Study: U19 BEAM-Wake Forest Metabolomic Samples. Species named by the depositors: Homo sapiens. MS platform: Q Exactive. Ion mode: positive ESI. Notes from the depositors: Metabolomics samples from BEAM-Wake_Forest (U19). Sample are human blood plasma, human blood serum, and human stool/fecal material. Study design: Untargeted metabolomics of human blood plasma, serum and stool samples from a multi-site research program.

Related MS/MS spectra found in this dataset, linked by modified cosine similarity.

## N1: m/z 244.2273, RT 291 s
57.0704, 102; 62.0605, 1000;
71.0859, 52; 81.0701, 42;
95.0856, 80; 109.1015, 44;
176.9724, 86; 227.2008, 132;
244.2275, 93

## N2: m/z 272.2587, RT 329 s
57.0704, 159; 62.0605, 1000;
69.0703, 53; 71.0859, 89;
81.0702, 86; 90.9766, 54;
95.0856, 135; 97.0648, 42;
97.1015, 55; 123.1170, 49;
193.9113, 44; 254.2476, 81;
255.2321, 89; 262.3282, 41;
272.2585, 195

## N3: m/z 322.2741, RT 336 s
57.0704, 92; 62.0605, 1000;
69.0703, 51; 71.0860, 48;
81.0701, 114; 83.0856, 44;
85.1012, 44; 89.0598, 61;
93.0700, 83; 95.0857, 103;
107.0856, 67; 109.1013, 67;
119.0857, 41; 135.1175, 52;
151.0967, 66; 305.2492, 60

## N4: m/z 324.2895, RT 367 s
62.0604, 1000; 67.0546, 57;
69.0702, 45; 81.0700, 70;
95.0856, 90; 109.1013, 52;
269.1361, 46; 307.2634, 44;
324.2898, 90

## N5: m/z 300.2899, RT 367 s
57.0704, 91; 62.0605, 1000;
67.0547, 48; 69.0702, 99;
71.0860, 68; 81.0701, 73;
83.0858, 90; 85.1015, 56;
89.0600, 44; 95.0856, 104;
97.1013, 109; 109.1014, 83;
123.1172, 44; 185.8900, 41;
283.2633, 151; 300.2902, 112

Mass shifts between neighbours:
N2 = N1 +C2H4 (28.0314)
N4 = N1 +C6H8 (80.0622)
N5 = N1 +C4H8 (56.0627)
N4 = N3 +H2 (2.0154)

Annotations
N2: Fragments are those of a N-acylethanolamine. Mass fits NAE 14:0, C16H33NO2, as [M+H]+.
N1: [M+H]+ of N-lauroylethanolamine (C14H29NO2); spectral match. CCCCCCCCCCCC(=O)NCCO Chain, branch and double-bond positions are not determined. Compound class: Organonitrogen compounds.
N4: Lipid NAE 18:2 (C20H37NO2, [M+H]+); chains and positions are not fixed.
N5: Level 3: NAE 16:0 | C18H37NO2 | [M+H]+.
N3: Peaks explained: 95.0857 C7H11+, 81.0701 C6H9+, 62.0605 C2H8NO+, 57.0704 C4H9+. [M+H]+ of NAE 18:3, C20H35NO2 (rule-based lipid annotation).
